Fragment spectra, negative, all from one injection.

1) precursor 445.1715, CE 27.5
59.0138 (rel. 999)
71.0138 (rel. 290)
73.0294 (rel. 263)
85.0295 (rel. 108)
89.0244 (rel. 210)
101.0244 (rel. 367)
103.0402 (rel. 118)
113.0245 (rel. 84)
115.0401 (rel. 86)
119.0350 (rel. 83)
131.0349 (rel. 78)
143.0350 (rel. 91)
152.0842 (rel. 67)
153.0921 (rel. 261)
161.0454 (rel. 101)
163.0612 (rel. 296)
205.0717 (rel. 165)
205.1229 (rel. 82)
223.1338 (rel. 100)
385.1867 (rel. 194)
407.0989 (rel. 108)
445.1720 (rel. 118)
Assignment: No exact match. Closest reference: Darendoside A, OCC1OC(OCCc2ccc(O)cc2)C(OC2OCC(O)(CO)C2O)C(O)C1O ([M-H]- 431.1559), shifted by +14.0157 (+CH2). That gives C20H30O11 ([M-H]-). Treat the relationship as a lead only.
Peak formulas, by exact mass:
59.0138: C2H3O2-
71.0138: C3H3O2-
73.0294: C3H5O2-
85.0295: C4H5O2-
89.0244: C3H5O3-
101.0244: C4H5O3-
103.0402: C4H7O3-
113.0245: C5H5O3-
115.0401: C5H7O3-
119.0350: C4H7O4-
131.0349: C5H7O4-
143.0350: C6H7O4-
153.0921: C9H13O2-
161.0454: C6H9O5-
163.0612: C6H11O5-
205.0717: C8H13O6-
205.1229: C13H17O2-
223.1338: C13H19O3-
445.1720: C20H29O11- (precursor)

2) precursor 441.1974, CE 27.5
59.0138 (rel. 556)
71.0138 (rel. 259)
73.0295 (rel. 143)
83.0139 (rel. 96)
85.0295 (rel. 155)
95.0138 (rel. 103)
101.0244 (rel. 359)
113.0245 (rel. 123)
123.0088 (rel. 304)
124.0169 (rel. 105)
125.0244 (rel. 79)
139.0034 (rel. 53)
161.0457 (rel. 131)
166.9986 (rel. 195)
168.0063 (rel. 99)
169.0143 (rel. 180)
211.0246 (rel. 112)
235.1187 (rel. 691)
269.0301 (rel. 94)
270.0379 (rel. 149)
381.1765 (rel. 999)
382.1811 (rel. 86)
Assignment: The ion is C18H33O12-.
Peak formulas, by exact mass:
59.0138: C2H3O2-
71.0138: C3H3O2-
73.0295: C3H5O2-
83.0139: C4H3O2-
85.0295: C4H5O2-
95.0138: C5H3O2-
101.0244: C4H5O3-
113.0245: C5H5O3-
124.0169: C6H4O3-•
125.0244: C6H5O3-
161.0457: C6H9O5-
169.0143: C7H5O5-
211.0246: C9H7O6-
235.1187: C10H19O6-
381.1765: C16H29O10-

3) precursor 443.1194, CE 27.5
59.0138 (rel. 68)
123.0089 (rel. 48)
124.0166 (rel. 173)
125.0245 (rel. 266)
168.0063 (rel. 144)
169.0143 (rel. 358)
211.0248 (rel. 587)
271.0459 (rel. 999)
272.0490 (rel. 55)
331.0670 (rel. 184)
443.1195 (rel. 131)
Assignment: Ion C19H23O12-, likely [M-H]- of C19H24O12; structure open.
Peak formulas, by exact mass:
59.0138: C2H3O2-
124.0166: C6H4O3-•
125.0245: C6H5O3-
168.0063: C7H4O5-•
169.0143: C7H5O5-
211.0248: C9H7O6-
271.0459: C11H11O8-
331.0670: C13H15O10-
443.1195: C19H23O12- (precursor)
Ranked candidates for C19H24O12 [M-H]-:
0.11 CC1CC(OC2OC(COC(=O)c3cc(O)c(O)c(O)c3)C(O)C(O)C2O)CC(=O)O1 (in silico)
0.89 none of these

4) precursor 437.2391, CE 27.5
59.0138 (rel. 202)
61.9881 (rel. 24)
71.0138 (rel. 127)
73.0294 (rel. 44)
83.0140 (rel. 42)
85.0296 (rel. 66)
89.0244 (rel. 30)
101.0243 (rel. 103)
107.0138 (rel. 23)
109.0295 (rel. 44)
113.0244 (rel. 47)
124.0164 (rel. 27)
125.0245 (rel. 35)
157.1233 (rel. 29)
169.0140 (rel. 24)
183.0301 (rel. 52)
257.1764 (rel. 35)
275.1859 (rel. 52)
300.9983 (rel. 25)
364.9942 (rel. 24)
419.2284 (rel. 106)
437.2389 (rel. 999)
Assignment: The ion is C20H37O10-.
Peak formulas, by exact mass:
59.0138: C2H3O2-
71.0138: C3H3O2-
73.0294: C3H5O2-
83.0140: C4H3O2-
85.0296: C4H5O2-
89.0244: C3H5O3-
101.0243: C4H5O3-
109.0295: C6H5O2-
113.0244: C5H5O3-
124.0164: C6H4O3-•
125.0245: C6H5O3-
157.1233: C9H17O2-
169.0140: C7H5O5-
183.0301: C8H7O5-
257.1764: C14H25O4-
275.1859: C14H27O5-
419.2284: C20H35O9-
437.2389: C20H37O10- (precursor)

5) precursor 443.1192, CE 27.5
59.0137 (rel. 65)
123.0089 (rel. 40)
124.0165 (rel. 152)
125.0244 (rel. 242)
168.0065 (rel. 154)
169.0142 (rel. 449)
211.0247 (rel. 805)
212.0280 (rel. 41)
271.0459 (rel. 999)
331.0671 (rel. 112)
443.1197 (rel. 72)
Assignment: Ion C19H23O12-, likely [M-H]- of C19H24O12; structure open.
Peak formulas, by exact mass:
59.0137: C2H3O2-
124.0165: C6H4O3-•
125.0244: C6H5O3-
168.0065: C7H4O5-•
169.0142: C7H5O5-
211.0247: C9H7O6-
271.0459: C11H11O8-
331.0671: C13H15O10-
443.1197: C19H23O12- (precursor)
Ranked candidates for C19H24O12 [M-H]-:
0.11 CC1CC(OC2OC(COC(=O)c3cc(O)c(O)c(O)c3)C(O)C(O)C2O)CC(=O)O1 (in silico)
0.89 none of these

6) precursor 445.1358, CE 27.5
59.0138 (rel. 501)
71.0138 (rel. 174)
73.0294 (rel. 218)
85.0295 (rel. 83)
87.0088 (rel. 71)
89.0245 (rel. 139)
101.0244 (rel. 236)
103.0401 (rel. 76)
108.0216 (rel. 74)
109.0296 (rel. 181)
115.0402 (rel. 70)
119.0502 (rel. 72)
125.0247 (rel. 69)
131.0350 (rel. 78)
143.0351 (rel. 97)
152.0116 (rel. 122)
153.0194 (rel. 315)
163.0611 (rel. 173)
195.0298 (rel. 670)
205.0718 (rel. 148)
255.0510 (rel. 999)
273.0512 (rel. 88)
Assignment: Ion C19H25O12-, likely [M-H]- of C19H26O12; structure open.
Peak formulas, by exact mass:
59.0138: C2H3O2-
71.0138: C3H3O2-
73.0294: C3H5O2-
85.0295: C4H5O2-
87.0088: C3H3O3-
89.0245: C3H5O3-
101.0244: C4H5O3-
103.0401: C4H7O3-
109.0296: C6H5O2-
115.0402: C5H7O3-
119.0502: C8H7O-
125.0247: C6H5O3-
131.0350: C5H7O4-
143.0351: C6H7O4-
152.0116: C7H4O4-•
153.0194: C7H5O4-
163.0611: C6H11O5-
195.0298: C9H7O5-
205.0718: C8H13O6-
255.0510: C11H11O7-

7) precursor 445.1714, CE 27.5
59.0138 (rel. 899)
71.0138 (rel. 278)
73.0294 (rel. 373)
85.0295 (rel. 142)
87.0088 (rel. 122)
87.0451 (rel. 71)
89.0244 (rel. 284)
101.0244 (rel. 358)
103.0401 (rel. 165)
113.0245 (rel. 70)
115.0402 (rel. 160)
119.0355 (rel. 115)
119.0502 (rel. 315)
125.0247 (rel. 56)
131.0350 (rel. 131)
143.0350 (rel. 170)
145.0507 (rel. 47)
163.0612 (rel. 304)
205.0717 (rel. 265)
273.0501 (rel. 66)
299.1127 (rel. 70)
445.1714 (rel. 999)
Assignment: Ion C20H29O11-, likely [M-H]- of C20H30O11; structure open.
Peak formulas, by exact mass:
59.0138: C2H3O2-
71.0138: C3H3O2-
73.0294: C3H5O2-
85.0295: C4H5O2-
87.0088: C3H3O3-
87.0451: C4H7O2-
89.0244: C3H5O3-
101.0244: C4H5O3-
103.0401: C4H7O3-
113.0245: C5H5O3-
115.0402: C5H7O3-
119.0355: C4H7O4-
119.0502: C8H7O-
125.0247: C6H5O3-
131.0350: C5H7O4-
143.0350: C6H7O4-
145.0507: C6H9O4-
163.0612: C6H11O5-
205.0717: C8H13O6-
299.1127: C14H19O7-
445.1714: C20H29O11- (precursor)
Ranked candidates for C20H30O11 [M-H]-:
0.44 CC1OC(OCC2OC(OCCc3ccc(O)cc3)C(O)C(O)C2O)C(O)C(O)C1O
0.04 crosatoside B, CC1OC(OC2C(OCCc3ccc(O)cc3)OC(CO)C(O)C2O)C(O)C(O)C1O
0.52 none of these

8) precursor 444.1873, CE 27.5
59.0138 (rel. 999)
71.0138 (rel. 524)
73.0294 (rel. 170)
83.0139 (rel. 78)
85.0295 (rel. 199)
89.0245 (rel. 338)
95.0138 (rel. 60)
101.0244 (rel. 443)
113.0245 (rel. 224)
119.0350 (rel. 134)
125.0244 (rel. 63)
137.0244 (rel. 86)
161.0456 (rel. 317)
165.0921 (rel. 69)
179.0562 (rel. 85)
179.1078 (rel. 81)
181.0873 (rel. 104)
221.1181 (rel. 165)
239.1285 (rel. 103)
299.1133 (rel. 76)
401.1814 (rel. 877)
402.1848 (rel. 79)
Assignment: The ion is C20H30NO10-.
Peak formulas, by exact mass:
59.0138: C2H3O2-
71.0138: C3H3O2-
73.0294: C3H5O2-
83.0139: C4H3O2-
85.0295: C4H5O2-
89.0245: C3H5O3-
95.0138: C5H3O2-
101.0244: C4H5O3-
113.0245: C5H5O3-
119.0350: C4H7O4-
125.0244: C6H5O3-
137.0244: C7H5O3-
161.0456: C6H9O5-
165.0921: C10H13O2-
179.0562: C6H11O6-
179.1078: C11H15O2-
181.0873: C10H13O3-
221.1181: C13H17O3-
239.1285: C13H19O4-
299.1133: C14H19O7-
401.1814: C19H29O9-

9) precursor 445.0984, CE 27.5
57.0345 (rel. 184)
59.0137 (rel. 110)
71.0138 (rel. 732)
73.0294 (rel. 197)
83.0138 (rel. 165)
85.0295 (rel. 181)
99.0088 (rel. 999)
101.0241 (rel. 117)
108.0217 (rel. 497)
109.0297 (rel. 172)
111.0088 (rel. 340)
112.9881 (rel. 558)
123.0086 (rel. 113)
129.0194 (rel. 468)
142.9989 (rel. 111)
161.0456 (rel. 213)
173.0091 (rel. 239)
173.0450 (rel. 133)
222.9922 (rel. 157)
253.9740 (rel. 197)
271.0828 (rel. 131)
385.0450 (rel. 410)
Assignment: Tentative composition C18H21O13-.
Peak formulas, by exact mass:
57.0345: C3H5O-
59.0137: C2H3O2-
71.0138: C3H3O2-
73.0294: C3H5O2-
83.0138: C4H3O2-
85.0295: C4H5O2-
99.0088: C4H3O3-
101.0241: C4H5O3-
108.0217: C6H4O2-•
109.0297: C6H5O2-
111.0088: C5H3O3-
112.9881: C4HO4-
129.0194: C5H5O4-
142.9989: C5H3O5-
161.0456: C6H9O5-
173.0091: C6H5O6-
173.0450: C7H9O5-
271.0828: C12H15O7-

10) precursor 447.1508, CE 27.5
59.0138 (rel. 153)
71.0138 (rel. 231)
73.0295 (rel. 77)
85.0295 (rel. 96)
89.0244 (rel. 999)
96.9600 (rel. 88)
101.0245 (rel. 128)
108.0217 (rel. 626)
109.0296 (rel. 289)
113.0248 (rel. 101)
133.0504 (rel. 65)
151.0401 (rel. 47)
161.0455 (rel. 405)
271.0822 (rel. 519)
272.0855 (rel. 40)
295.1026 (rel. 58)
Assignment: The ion is C19H27O12-.
Peak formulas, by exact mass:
59.0138: C2H3O2-
71.0138: C3H3O2-
73.0295: C3H5O2-
85.0295: C4H5O2-
89.0244: C3H5O3-
101.0245: C4H5O3-
108.0217: C6H4O2-•
109.0296: C6H5O2-
113.0248: C5H5O3-
133.0504: C5H9O4-
151.0401: C8H7O3-
161.0455: C6H9O5-
271.0822: C12H15O7-
295.1026: C11H19O9-

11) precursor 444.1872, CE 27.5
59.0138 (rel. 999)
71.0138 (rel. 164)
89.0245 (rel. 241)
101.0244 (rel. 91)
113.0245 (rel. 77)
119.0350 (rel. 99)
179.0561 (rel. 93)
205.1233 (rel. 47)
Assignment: The ion is C20H30NO10-.
Peak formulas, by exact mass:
59.0138: C2H3O2-
71.0138: C3H3O2-
89.0245: C3H5O3-
101.0244: C4H5O3-
113.0245: C5H5O3-
119.0350: C4H7O4-
179.0561: C6H11O6-
205.1233: C13H17O2-

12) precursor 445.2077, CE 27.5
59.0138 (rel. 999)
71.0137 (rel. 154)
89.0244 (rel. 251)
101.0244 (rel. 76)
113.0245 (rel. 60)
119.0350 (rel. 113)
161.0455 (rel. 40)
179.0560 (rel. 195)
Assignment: Ion C21H33O10-, likely [M-H]- of C21H34O10; structure open. Likely class: Prenol lipids.
Peak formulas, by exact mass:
59.0138: C2H3O2-
71.0137: C3H3O2-
89.0244: C3H5O3-
101.0244: C4H5O3-
113.0245: C5H5O3-
119.0350: C4H7O4-
161.0455: C6H9O5-
179.0560: C6H11O6-
Ranked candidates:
0.05 CC(C=CC1(O)C(C)(C)CC(OC2OC(CO)C(O)C(O)C2O)CC1(C)O)=CC(=O)O as [M-H]-
0.04 CC(=O)C=CC=C1C(C)(C)CC(OC2OC(CO)C(O)C(O)C2O)CC1(C)O as [M+HCOO]-
0.03 CC(=CCC(COC1OC(CO)C(O)C(O)C1O)C(C)C(=O)O)CC1CC(C)C(=O)O1 as [M-H]-
0.88 none of these

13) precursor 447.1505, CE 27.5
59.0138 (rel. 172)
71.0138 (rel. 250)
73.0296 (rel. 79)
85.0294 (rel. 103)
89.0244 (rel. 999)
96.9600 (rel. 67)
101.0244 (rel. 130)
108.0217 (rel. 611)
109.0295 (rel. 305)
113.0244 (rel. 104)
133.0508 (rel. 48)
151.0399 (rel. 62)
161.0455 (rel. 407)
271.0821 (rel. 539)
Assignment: The ion is C19H27O12-.
Peak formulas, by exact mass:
59.0138: C2H3O2-
71.0138: C3H3O2-
73.0296: C3H5O2-
85.0294: C4H5O2-
89.0244: C3H5O3-
101.0244: C4H5O3-
108.0217: C6H4O2-•
109.0295: C6H5O2-
113.0244: C5H5O3-
133.0508: C5H9O4-
151.0399: C8H7O3-
161.0455: C6H9O5-
271.0821: C12H15O7-

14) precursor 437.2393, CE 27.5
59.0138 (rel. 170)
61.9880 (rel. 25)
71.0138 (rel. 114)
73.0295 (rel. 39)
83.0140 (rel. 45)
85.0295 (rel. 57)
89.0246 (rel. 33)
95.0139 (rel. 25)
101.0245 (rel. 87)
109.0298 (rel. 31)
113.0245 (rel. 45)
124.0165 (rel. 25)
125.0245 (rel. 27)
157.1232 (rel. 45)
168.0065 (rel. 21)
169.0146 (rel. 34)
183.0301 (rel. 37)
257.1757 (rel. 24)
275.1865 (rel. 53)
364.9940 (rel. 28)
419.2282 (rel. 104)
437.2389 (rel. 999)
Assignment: The ion is C20H37O10-.
Peak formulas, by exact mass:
59.0138: C2H3O2-
71.0138: C3H3O2-
73.0295: C3H5O2-
83.0140: C4H3O2-
85.0295: C4H5O2-
89.0246: C3H5O3-
95.0139: C5H3O2-
101.0245: C4H5O3-
109.0298: C6H5O2-
113.0245: C5H5O3-
124.0165: C6H4O3-•
125.0245: C6H5O3-
157.1232: C9H17O2-
168.0065: C7H4O5-•
169.0146: C7H5O5-
183.0301: C8H7O5-
257.1757: C14H25O4-
275.1865: C14H27O5-
419.2282: C20H35O9-
437.2389: C20H37O10- (precursor)

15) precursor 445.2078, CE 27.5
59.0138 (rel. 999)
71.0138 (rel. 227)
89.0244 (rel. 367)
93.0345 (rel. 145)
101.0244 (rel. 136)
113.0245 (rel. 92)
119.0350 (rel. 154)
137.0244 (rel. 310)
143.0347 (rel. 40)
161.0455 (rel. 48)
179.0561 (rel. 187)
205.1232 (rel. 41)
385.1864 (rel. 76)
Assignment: Ion C21H33O10-, likely [M-H]- of C21H34O10; structure open. Likely class: Prenol lipids.
Peak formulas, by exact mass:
59.0138: C2H3O2-
71.0138: C3H3O2-
89.0244: C3H5O3-
93.0345: C6H5O-
101.0244: C4H5O3-
113.0245: C5H5O3-
119.0350: C4H7O4-
137.0244: C7H5O3-
143.0347: C6H7O4-
161.0455: C6H9O5-
179.0561: C6H11O6-
205.1232: C13H17O2-
385.1864: C19H29O8-
Ranked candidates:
0.05 CC(C=CC1(O)C(C)(C)CC(OC2OC(CO)C(O)C(O)C2O)CC1(C)O)=CC(=O)O as [M-H]-
0.04 CC(=O)C=CC=C1C(C)(C)CC(OC2OC(CO)C(O)C(O)C2O)CC1(C)O as [M+HCOO]-
0.03 CC(=CCC(COC1OC(CO)C(O)C(O)C1O)C(C)C(=O)O)CC1CC(C)C(=O)O1 as [M-H]-
0.88 none of these

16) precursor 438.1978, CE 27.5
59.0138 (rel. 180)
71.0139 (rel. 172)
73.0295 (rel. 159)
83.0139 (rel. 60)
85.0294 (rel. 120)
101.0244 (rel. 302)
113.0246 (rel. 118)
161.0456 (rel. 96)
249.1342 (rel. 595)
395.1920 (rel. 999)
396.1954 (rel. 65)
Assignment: The ion is C18H32NO11-.
Peak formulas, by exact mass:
59.0138: C2H3O2-
71.0139: C3H3O2-
73.0295: C3H5O2-
83.0139: C4H3O2-
85.0294: C4H5O2-
101.0244: C4H5O3-
113.0246: C5H5O3-
161.0456: C6H9O5-
249.1342: C11H21O6-
395.1920: C17H31O10-

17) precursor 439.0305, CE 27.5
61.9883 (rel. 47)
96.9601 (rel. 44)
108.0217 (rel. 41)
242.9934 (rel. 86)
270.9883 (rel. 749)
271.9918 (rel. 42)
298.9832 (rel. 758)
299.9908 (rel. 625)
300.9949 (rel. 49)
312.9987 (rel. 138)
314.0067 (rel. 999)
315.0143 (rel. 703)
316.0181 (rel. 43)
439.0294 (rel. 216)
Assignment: Ion C21H11O11-, likely [M-H]- of C21H12O11; structure open. Likely class: Tannins.
Ranked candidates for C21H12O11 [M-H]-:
0.05 COc1c(O)cc2c(=O)oc3c(O)c(Oc4ccc(O)c(O)c4O)cc4c(=O)oc1c2c34 (in silico)
0.04 COc1cc2c(=O)oc3c(O)c(Oc4ccc(O)c(O)c4O)cc4c(=O)oc(c1O)c2c34 (in silico)
0.03 COc1c(O)cc2c(=O)oc3c(O)c(OCc4ccc(C(=O)O)o4)cc4c(=O)oc1c2c34 (in silico)
0.88 none of these

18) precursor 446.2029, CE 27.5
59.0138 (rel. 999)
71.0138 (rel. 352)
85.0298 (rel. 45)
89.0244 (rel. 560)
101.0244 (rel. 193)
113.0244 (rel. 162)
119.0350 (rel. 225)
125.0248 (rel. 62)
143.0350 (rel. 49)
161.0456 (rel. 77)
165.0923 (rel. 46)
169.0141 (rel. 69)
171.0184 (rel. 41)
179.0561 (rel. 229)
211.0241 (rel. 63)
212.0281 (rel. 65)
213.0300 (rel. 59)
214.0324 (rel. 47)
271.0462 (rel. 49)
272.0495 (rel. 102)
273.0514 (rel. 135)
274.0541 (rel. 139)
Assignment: The ion is C20H32NO10-.
Peak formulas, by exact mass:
59.0138: C2H3O2-
71.0138: C3H3O2-
85.0298: C4H5O2-
89.0244: C3H5O3-
101.0244: C4H5O3-
113.0244: C5H5O3-
119.0350: C4H7O4-
125.0248: C6H5O3-
143.0350: C6H7O4-
161.0456: C6H9O5-
165.0923: C10H13O2-
169.0141: C7H5O5-
179.0561: C6H11O6-
211.0241: C9H7O6-
271.0462: C11H11O8-

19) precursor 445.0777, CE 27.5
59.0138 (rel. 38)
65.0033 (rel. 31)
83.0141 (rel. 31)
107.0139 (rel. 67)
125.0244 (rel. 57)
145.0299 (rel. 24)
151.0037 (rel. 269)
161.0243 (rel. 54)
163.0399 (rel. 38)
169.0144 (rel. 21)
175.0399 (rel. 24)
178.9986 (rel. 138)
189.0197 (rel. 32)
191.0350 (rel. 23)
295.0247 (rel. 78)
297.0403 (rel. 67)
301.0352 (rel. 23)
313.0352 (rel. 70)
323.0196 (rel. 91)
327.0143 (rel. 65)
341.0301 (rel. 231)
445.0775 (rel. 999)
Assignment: Ion C21H17O11-, likely [M-H]- of C21H18O11; structure open.
Peak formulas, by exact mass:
59.0138: C2H3O2-
65.0033: C4HO-
83.0141: C4H3O2-
125.0244: C6H5O3-
145.0299: C9H5O2-
161.0243: C9H5O3-
163.0399: C9H7O3-
169.0144: C7H5O5-
175.0399: C10H7O3-
191.0350: C10H7O4-
297.0403: C16H9O6-
301.0352: C15H9O7-
313.0352: C16H9O7-
341.0301: C17H9O8-
445.0775: C21H17O11- (precursor)

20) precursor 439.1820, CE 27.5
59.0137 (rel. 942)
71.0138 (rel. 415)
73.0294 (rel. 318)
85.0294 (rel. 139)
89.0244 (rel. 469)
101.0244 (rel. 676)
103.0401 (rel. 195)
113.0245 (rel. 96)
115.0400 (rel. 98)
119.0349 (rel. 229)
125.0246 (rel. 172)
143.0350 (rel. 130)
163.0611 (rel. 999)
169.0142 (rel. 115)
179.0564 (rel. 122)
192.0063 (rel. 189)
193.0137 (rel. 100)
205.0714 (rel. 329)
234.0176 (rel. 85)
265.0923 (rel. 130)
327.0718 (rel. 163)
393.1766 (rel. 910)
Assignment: The ion is C18H31O12-.
Peak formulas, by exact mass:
59.0137: C2H3O2-
71.0138: C3H3O2-
73.0294: C3H5O2-
85.0294: C4H5O2-
89.0244: C3H5O3-
101.0244: C4H5O3-
103.0401: C4H7O3-
113.0245: C5H5O3-
115.0400: C5H7O3-
119.0349: C4H7O4-
125.0246: C6H5O3-
143.0350: C6H7O4-
163.0611: C6H11O5-
169.0142: C7H5O5-
179.0564: C6H11O6-
193.0137: C9H5O5-
205.0714: C8H13O6-
265.0923: C10H17O8-
393.1766: C17H29O10-

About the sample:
Study organism: Bergenia purpurascens
Mass spectrometer: Q Exactive
Dataset: Reference metabolome of Bergenia purpurascens, several tissues, redundant spectra removed
